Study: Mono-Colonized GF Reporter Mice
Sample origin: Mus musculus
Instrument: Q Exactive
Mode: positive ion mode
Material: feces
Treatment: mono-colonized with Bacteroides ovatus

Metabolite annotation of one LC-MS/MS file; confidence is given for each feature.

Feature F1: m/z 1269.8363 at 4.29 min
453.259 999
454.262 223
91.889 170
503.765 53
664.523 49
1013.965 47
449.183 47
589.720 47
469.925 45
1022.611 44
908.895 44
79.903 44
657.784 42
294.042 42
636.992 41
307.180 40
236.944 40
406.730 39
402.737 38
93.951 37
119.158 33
Not annotated.

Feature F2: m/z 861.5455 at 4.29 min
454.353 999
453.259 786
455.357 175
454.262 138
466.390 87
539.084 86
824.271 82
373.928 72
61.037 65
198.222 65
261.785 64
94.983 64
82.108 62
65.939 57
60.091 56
Unassigned.

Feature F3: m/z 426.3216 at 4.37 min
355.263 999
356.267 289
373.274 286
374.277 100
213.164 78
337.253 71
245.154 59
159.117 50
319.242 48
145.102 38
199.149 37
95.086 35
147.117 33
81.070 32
Level 2: cholic acid | C24H40O5 | [M+NH4]+ | CC(CCC(=O)O)C1CCC2C3C(O)CC4CC(O)CCC4(C)C3CC(O)C12C.
Peak assignments: 81.070 C6H9+ | 95.086 C7H11+ | 145.102 C11H13+ | 147.117 C11H15+ | 159.117 C12H15+ | 199.149 C15H19+ | 213.164 C16H21+ | 337.253 C24H33O+ loss of H11NO4 | 355.263 C24H35O2+ loss of H9NO3 | 373.274 C24H37O3+ loss of 2 H2O + NH3

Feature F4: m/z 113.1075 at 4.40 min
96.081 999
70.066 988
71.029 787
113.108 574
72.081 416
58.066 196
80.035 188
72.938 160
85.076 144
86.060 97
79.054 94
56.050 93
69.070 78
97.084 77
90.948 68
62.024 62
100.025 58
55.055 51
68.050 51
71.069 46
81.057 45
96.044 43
Ion formula C6H13N2+; adduct and structure open.
Peak assignments: 55.055 C4H7+ loss of C2H6N2 | 56.050 C3H6N+ loss of C3H7N | 58.066 C3H8N+ loss of C3H5N | 68.050 C4H6N+ loss of C2H7N | 69.070 C5H9+ loss of CH4N2 | 70.066 C4H8N+ loss of C2H5N | 72.081 C4H10N+ loss of C2H3N | 85.076 C4H9N2+ loss of C2H4 | 96.081 C6H10N+ loss of NH3 | 113.108 precursor

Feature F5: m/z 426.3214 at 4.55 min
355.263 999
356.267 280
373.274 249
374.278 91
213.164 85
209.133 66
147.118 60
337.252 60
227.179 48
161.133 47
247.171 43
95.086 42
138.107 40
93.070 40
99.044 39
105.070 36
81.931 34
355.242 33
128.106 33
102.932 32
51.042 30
Formula C24H40O5, ion [M+NH4]+. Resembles cholic acid (CC(CCC(=O)O)C1CCC2C3C(O)CC4CC(O)CCC4(C)C3CC(O)C12C) but not peak for peak; possibly an isomer. Compound class: Lipids and lipid-like molecules / Steroids and steroid derivatives.
Peak assignments: 147.118 C11H15+ | 161.133 C12H17+ | 213.164 C16H21+ | 227.179 C17H23+ loss of C7H21NO5 | 337.252 C24H33O+ loss of H11NO4 | 355.263 C24H35O2+ loss of H9NO3 | 373.274 C24H37O3+ loss of 2 H2O + NH3

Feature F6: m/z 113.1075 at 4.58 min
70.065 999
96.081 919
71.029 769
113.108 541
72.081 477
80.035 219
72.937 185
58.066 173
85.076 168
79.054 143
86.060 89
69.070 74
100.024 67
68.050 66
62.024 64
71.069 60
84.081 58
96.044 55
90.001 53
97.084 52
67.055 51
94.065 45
Ion formula C6H13N2+; adduct and structure open.
Peak assignments: 58.066 C3H8N+ loss of C3H5N | 67.055 C5H7+ loss of CH6N2 | 68.050 C4H6N+ loss of C2H7N | 69.070 C5H9+ loss of CH4N2 | 70.065 C4H8N+ loss of C2H5N | 72.081 C4H10N+ loss of C2H3N | 84.081 C5H10N+ loss of CH3N | 85.076 C4H9N2+ loss of C2H4 | 96.081 C6H10N+ loss of NH3 | 113.108 precursor

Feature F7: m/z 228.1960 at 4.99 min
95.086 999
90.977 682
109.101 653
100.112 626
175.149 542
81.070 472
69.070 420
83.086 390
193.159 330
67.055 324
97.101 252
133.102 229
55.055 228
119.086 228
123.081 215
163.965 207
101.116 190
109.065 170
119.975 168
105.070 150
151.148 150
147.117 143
Ion formula C13H26NO2+; adduct and structure open.
Peak assignments: 55.055 C4H7+ loss of C9H19NO2 | 67.055 C5H7+ loss of C8H19NO2 | 69.070 C5H9+ loss of C8H17NO2 | 81.070 C6H9+ loss of C7H17NO2 | 83.086 C6H11+ loss of C7H15NO2 | 95.086 C7H11+ loss of C6H15NO2 | 97.101 C7H13+ loss of C6H13NO2 | 100.112 C6H14N+ loss of C7H12O2 | 105.070 C8H9+ loss of C5H17NO2 | 109.065 C7H9O+ loss of C6H17NO | 109.101 C8H13+ loss of C5H13NO2 | 119.086 C9H11+ loss of C4H15NO2 | 123.081 C8H11O+ loss of C5H15NO | 133.102 C10H13+ loss of C3H13NO2 | 147.117 C11H15+ loss of C2H11NO2 | 151.148 C11H19+ loss of C2H7NO2 | 175.149 C13H19+ loss of 2 H2O + NH3 | 193.159 C13H21O+ loss of H2O + NH3
Structure candidates for C13H25NO2 [M+H]+, most likely first: 0.16 13-aminotridec-8-enoic acid, NCCCCC=CCCCCCCC(=O)O | 0.84 other

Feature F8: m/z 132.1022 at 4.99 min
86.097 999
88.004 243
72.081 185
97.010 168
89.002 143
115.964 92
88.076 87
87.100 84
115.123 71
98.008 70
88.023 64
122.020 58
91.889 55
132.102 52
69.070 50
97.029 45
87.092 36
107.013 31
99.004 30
Ion C6H14NO2+, likely [M+H]+ of C6H13NO2; structure open.
Peak assignments: 69.070 C5H9+ loss of CH5NO2 | 72.081 C4H10N+ loss of C2H4O2 | 86.097 C5H12N+ loss of CH2O2 | 88.076 C4H10NO+ loss of C2H4O | 132.102 precursor
Structure candidates for C6H13NO2 [M+H]+, most likely first: 0.13 Leucine, CC(C)CC(N)C(=O)O | 0.06 Isoleucine, CCC(C)C(N)C(=O)O | 0.04 Norleucine, CCCCC(N)C(=O)O | 0.77 other

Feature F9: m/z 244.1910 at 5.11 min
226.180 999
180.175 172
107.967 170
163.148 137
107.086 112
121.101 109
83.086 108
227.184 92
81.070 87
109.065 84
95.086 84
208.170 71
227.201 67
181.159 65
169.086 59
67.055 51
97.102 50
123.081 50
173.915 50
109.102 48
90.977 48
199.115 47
Ion C13H26NO3+, likely [M+H]+ of C13H25NO3; structure open.
Peak assignments: 67.055 C5H7+ loss of C8H19NO3 | 81.070 C6H9+ loss of C7H17NO3 | 83.086 C6H11+ loss of C7H15NO3 | 95.086 C7H11+ loss of C6H15NO3 | 97.102 C7H13+ loss of C6H13NO3 | 107.086 C8H11+ loss of C5H15NO3 | 109.065 C7H9O+ loss of C6H17NO2 | 109.102 C8H13+ loss of C5H13NO3 | 121.101 C9H13+ loss of C4H13NO3 | 123.081 C8H11O+ loss of C5H15NO2 | 163.148 C12H19+ loss of CH7NO3 | 180.175 C12H22N+ loss of CH2O2 + H2O | 181.159 C12H21O+ loss of CH5NO2 | 208.170 C13H22NO+ loss of 2 H2O | 226.180 C13H24NO2+ loss of H2O
Structure candidates for C13H25NO3 [M+H]+, most likely first: 0.13 13-amino-13-oxotridecanoic acid, NC(=O)CCCCCCCCCCCC(=O)O (in silico) | 0.05 N-Undecanoylglycine, CCCCCCCCCCC(=O)NCC(=O)O | 0.82 other

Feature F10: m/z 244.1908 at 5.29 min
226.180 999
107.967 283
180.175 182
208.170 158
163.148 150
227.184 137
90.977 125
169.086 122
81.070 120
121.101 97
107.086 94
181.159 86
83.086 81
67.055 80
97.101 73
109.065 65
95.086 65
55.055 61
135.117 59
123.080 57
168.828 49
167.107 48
Ion C13H26NO3+, likely [M+H]+ of C13H25NO3; structure open. Class: Fatty Acyls.
Peak assignments: 55.055 C4H7+ loss of C9H19NO3 | 67.055 C5H7+ loss of C8H19NO3 | 81.070 C6H9+ loss of C7H17NO3 | 83.086 C6H11+ loss of C7H15NO3 | 95.086 C7H11+ loss of C6H15NO3 | 97.101 C7H13+ loss of C6H13NO3 | 107.086 C8H11+ loss of C5H15NO3 | 109.065 C7H9O+ loss of C6H17NO2 | 121.101 C9H13+ loss of C4H13NO3 | 123.080 C8H11O+ loss of C5H15NO2 | 135.117 C10H15+ loss of C3H11NO3 | 163.148 C12H19+ loss of CH7NO3 | 167.107 C10H15O2+ loss of C3H11NO | 180.175 C12H22N+ loss of CH2O2 + H2O | 181.159 C12H21O+ loss of CH5NO2 | 208.170 C13H22NO+ loss of 2 H2O | 226.180 C13H24NO2+ loss of H2O
Structure candidates for C13H25NO3 [M+H]+, most likely first: 0.13 13-amino-13-oxotridecanoic acid, NC(=O)CCCCCCCCCCCC(=O)O (in silico) | 0.05 N-Undecanoylglycine, CCCCCCCCCCC(=O)NCC(=O)O | 0.82 other

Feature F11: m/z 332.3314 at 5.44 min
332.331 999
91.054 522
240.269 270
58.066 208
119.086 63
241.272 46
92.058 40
Ion formula C23H42N+; adduct and structure open. Class: Benzene and substituted derivatives.
Peak assignments: 58.066 C3H8N+ | 91.054 C7H7+ | 119.086 C9H11+ | 240.269 C16H34N+ loss of C7H8 | 332.331 precursor

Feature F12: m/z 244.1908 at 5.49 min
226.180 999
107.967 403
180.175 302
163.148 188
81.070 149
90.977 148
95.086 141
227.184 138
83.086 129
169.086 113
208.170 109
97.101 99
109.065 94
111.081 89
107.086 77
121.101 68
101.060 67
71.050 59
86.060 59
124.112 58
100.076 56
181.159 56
Ion C13H26NO3+, likely [M+H]+ of C13H25NO3; structure open. Class: Fatty Acyls.
Peak assignments: 71.050 C4H7O+ loss of C9H19NO2 | 81.070 C6H9+ loss of C7H17NO3 | 83.086 C6H11+ loss of C7H15NO3 | 86.060 C4H8NO+ loss of C9H18O2 | 95.086 C7H11+ loss of C6H15NO3 | 97.101 C7H13+ loss of C6H13NO3 | 100.076 C5H10NO+ loss of C8H16O2 | 101.060 C5H9O2+ loss of C8H17NO | 107.086 C8H11+ loss of C5H15NO3 | 109.065 C7H9O+ loss of C6H17NO2 | 111.081 C7H11O+ loss of C6H15NO2 | 121.101 C9H13+ loss of C4H13NO3 | 124.112 C8H14N+ loss of C5H12O3 | 163.148 C12H19+ loss of CH7NO3 | 180.175 C12H22N+ loss of CH2O2 + H2O | 181.159 C12H21O+ loss of CH5NO2 | 208.170 C13H22NO+ loss of 2 H2O | 226.180 C13H24NO2+ loss of H2O
Structure candidates for C13H25NO3 [M+H]+, most likely first: 0.13 13-amino-13-oxotridecanoic acid, NC(=O)CCCCCCCCCCCC(=O)O (in silico) | 0.05 N-Undecanoylglycine, CCCCCCCCCCC(=O)NCC(=O)O | 0.82 other

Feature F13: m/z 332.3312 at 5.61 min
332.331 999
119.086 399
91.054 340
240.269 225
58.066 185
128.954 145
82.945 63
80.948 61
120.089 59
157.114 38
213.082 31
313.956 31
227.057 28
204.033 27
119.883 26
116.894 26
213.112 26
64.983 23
Ion formula C23H42N+; adduct and structure open. Class: Benzene and substituted derivatives.
Peak assignments: 58.066 C3H8N+ | 91.054 C7H7+ | 119.086 C9H11+ | 240.269 C16H34N+ loss of C7H8 | 332.331 precursor

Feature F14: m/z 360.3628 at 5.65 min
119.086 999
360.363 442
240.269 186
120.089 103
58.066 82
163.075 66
Ion formula C25H46N+; adduct and structure open. Class: Benzene and substituted derivatives.
Peak assignments: 58.066 C3H8N+ | 119.086 C9H11+ | 240.269 C16H34N+ loss of C9H12 | 360.363 precursor

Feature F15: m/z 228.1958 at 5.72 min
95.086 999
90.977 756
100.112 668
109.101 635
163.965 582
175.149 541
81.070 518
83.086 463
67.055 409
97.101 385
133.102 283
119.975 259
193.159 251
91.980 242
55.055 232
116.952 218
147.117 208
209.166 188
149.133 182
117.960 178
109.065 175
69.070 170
Ion formula C13H26NO2+; adduct and structure open.
Peak assignments: 55.055 C4H7+ loss of C9H19NO2 | 67.055 C5H7+ loss of C8H19NO2 | 69.070 C5H9+ loss of C8H17NO2 | 81.070 C6H9+ loss of C7H17NO2 | 83.086 C6H11+ loss of C7H15NO2 | 95.086 C7H11+ loss of C6H15NO2 | 97.101 C7H13+ loss of C6H13NO2 | 109.065 C7H9O+ loss of C6H17NO | 109.101 C8H13+ loss of C5H13NO2 | 133.102 C10H13+ loss of C3H13NO2 | 147.117 C11H15+ loss of C2H11NO2 | 149.133 C11H17+ loss of C2H9NO2 | 175.149 C13H19+ loss of 2 H2O + NH3 | 193.159 C13H21O+ loss of H2O + NH3

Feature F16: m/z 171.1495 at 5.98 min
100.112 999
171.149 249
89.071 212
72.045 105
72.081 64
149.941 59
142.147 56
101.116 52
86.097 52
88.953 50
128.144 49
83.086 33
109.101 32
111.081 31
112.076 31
Ion C9H19N2O+, likely [M+H]+ of C9H18N2O; structure open.
Peak assignments: 72.045 C3H6NO+ loss of C6H13N | 72.081 C4H10N+ loss of C5H9NO | 86.097 C5H12N+ loss of C4H7NO | 89.071 C3H9N2O+ loss of C6H10 | 100.112 C6H14N+ loss of C3H5NO | 128.144 C8H18N+ loss of HNCO | 171.149 precursor
Structure candidates for C9H18N2O [M+H]+, most likely first: 0.04 3-amino-N-cyclohexylpropanamide, NCCC(=O)NC1CCCCC1 | 0.04 1-Cyclohexyl-3-ethylurea, CCNC(=O)NC1CCCCC1 | 0.03 2-amino-N-cyclohexylpropanamide, CC(N)C(=O)NC1CCCCC1 | 0.89 other

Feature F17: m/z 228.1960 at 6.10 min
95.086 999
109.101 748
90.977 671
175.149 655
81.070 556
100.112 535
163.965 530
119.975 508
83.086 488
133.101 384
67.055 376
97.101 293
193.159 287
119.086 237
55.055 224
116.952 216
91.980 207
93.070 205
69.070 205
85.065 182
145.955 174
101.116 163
Ion formula C13H26NO2+; adduct and structure open.
Peak assignments: 55.055 C4H7+ loss of C9H19NO2 | 67.055 C5H7+ loss of C8H19NO2 | 69.070 C5H9+ loss of C8H17NO2 | 81.070 C6H9+ loss of C7H17NO2 | 83.086 C6H11+ loss of C7H15NO2 | 85.065 C5H9O+ loss of C8H17NO | 93.070 C7H9+ loss of C6H17NO2 | 95.086 C7H11+ loss of C6H15NO2 | 97.101 C7H13+ loss of C6H13NO2 | 100.112 C6H14N+ loss of C7H12O2 | 109.101 C8H13+ loss of C5H13NO2 | 119.086 C9H11+ loss of C4H15NO2 | 133.101 C10H13+ loss of C3H13NO2 | 175.149 C13H19+ loss of 2 H2O + NH3 | 193.159 C13H21O+ loss of H2O + NH3

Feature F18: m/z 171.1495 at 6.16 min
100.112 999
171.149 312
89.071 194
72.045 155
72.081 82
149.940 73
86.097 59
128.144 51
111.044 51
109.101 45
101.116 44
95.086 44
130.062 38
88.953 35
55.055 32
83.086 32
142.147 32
Ion C9H19N2O+, likely [M+H]+ of C9H18N2O; structure open.
Peak assignments: 72.045 C3H6NO+ loss of C6H13N | 72.081 C4H10N+ loss of C5H9NO | 86.097 C5H12N+ loss of C4H7NO | 89.071 C3H9N2O+ loss of C6H10 | 95.086 C7H11+ loss of C2H8N2O | 100.112 C6H14N+ loss of C3H5NO | 109.101 C8H13+ loss of CH6N2O | 128.144 C8H18N+ loss of HNCO | 171.149 precursor
Structure candidates for C9H18N2O [M+H]+, most likely first: 0.04 3-amino-N-cyclohexylpropanamide, NCCC(=O)NC1CCCCC1 | 0.04 1-Cyclohexyl-3-ethylurea, CCNC(=O)NC1CCCCC1 | 0.03 2-amino-N-cyclohexylpropanamide, CC(N)C(=O)NC1CCCCC1 | 0.89 other

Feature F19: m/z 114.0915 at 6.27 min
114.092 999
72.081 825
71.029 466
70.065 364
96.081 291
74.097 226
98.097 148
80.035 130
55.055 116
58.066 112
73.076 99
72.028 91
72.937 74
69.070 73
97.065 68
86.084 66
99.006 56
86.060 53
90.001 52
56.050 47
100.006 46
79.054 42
Ion formula C6H12NO+; adduct and structure open.
Peak assignments: 55.055 C4H7+ loss of C2H5NO | 56.050 C3H6N+ loss of C3H6O | 58.066 C3H8N+ loss of C3H4O | 69.070 C5H9+ loss of CH3NO | 70.065 C4H8N+ loss of C2H4O | 72.081 C4H10N+ loss of C2H2O | 79.054 C6H7+ loss of H2O + NH3 | 86.060 C4H8NO+ loss of C2H4 | 96.081 C6H10N+ loss of H2O | 97.065 C6H9O+ loss of NH3 | 114.092 precursor

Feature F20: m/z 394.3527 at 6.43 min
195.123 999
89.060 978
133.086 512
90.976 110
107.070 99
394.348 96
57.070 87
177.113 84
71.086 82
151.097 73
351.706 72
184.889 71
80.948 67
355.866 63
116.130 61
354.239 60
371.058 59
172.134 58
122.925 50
Ion C21H48NO5+, likely [M+NH4]+ of C21H44O5; structure open.
Peak assignments: 57.070 C4H9+ | 71.086 C5H11+ | 107.070 C4H11O3+ | 151.097 C6H15O4+ | 172.134 C9H18NO2+ | 195.123 C8H19O5+ loss of C13H29N
Structure candidates for C21H44O5 [M+NH4]+, most likely first: 0.13 2-[2-[2-(2-tridecoxyethoxy)ethoxy]ethoxy]ethanol, CCCCCCCCCCCCCOCCOCCOCCOCCO | 0.06 2-[2-[2-(2-tridecan-7-yloxyethoxy)ethoxy]ethoxy]ethanol, CCCCCCC(CCCCCC)OCCOCCOCCOCCO | 0.04 CCCCCCCCCCCC(C)OCCOCCOCCOCCO (in silico) | 0.77 other

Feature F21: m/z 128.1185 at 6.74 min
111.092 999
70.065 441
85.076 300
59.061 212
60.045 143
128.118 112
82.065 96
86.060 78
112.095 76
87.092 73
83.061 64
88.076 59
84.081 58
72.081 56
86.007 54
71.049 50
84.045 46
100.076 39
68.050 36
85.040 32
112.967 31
Ion formula C6H14N3+; adduct and structure open.
Peak assignments: 59.061 C2H7N2+ loss of C4H7N | 70.065 C4H8N+ loss of C2H6N2 | 72.081 C4H10N+ loss of C2H4N2 | 82.065 C5H8N+ loss of CH6N2 | 83.061 C4H7N2+ loss of C2H7N | 84.081 C5H10N+ loss of CH4N2 | 85.076 C4H9N2+ loss of C2H5N | 87.092 C4H11N2+ loss of C2H3N | 111.092 C6H11N2+ loss of NH3 | 128.118 precursor
Structure candidates for C6H13N3 [M+H]+, most likely first: 0.10 2-(2-methyl-4,5-dihydroimidazol-1-yl)ethanamine, CC1=NCCN1CCN | 0.90 other

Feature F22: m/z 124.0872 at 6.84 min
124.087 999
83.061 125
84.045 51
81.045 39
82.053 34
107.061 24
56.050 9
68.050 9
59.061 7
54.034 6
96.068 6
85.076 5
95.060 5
Ion formula C6H10N3+; adduct and structure open.
Peak assignments: 54.034 C3H4N+ loss of C3H6N2 | 56.050 C3H6N+ loss of C3H4N2 | 59.061 C2H7N2+ loss of C4H3N | 68.050 C4H6N+ loss of C2H4N2 | 81.045 C4H5N2+ loss of C2H5N | 83.061 C4H7N2+ loss of C2H3N | 85.076 C4H9N2+ loss of C2HN | 107.061 C6H7N2+ loss of NH3 | 124.087 precursor

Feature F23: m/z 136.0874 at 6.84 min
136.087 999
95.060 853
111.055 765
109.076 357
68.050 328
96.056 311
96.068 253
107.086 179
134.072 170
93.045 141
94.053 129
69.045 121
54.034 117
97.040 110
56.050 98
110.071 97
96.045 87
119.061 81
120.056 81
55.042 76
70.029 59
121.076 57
Ion formula C7H10N3+; adduct and structure open.
Peak assignments: 54.034 C3H4N+ loss of C4H6N2 | 56.050 C3H6N+ loss of C4H4N2 | 68.050 C4H6N+ loss of C3H4N2 | 69.045 C3H5N2+ loss of C4H5N | 93.045 C5H5N2+ loss of C2H5N | 94.053 C5H6N2+• | 95.060 C5H7N2+ loss of C2H3N | 96.056 C4H6N3+ loss of C3H4 | 109.076 C6H9N2+ loss of HCN | 110.071 C5H8N3+ loss of C2H2 | 119.061 C7H7N2+ loss of NH3 | 120.056 C6H6N3+ loss of CH4 | 136.087 precursor

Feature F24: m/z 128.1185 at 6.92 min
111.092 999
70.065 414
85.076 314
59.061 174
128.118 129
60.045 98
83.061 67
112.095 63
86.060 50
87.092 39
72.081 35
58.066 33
Ion formula C6H14N3+; adduct and structure open.
Peak assignments: 59.061 C2H7N2+ loss of C4H7N | 70.065 C4H8N+ loss of C2H6N2 | 83.061 C4H7N2+ loss of C2H7N | 85.076 C4H9N2+ loss of C2H5N | 111.092 C6H11N2+ loss of NH3 | 128.118 precursor
Structure candidates for C6H13N3 [M+H]+, most likely first: 0.10 2-(2-methyl-4,5-dihydroimidazol-1-yl)ethanamine, CC1=NCCN1CCN | 0.90 other

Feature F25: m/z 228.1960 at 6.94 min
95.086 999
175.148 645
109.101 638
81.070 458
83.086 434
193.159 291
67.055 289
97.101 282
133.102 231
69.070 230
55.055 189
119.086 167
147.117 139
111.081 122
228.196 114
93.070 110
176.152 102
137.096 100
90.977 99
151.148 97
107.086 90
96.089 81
Ion formula C13H26NO2+; adduct and structure open. Class: Fatty Acyls.
Peak assignments: 55.055 C4H7+ loss of C9H19NO2 | 67.055 C5H7+ loss of C8H19NO2 | 69.070 C5H9+ loss of C8H17NO2 | 81.070 C6H9+ loss of C7H17NO2 | 83.086 C6H11+ loss of C7H15NO2 | 93.070 C7H9+ loss of C6H17NO2 | 95.086 C7H11+ loss of C6H15NO2 | 97.101 C7H13+ loss of C6H13NO2 | 107.086 C8H11+ loss of C5H15NO2 | 109.101 C8H13+ loss of C5H13NO2 | 111.081 C7H11O+ loss of C6H15NO | 119.086 C9H11+ loss of C4H15NO2 | 133.102 C10H13+ loss of C3H13NO2 | 147.117 C11H15+ loss of C2H11NO2 | 151.148 C11H19+ loss of C2H7NO2 | 175.148 C13H19+ loss of 2 H2O + NH3 | 193.159 C13H21O+ loss of H2O + NH3 | 228.196 precursor
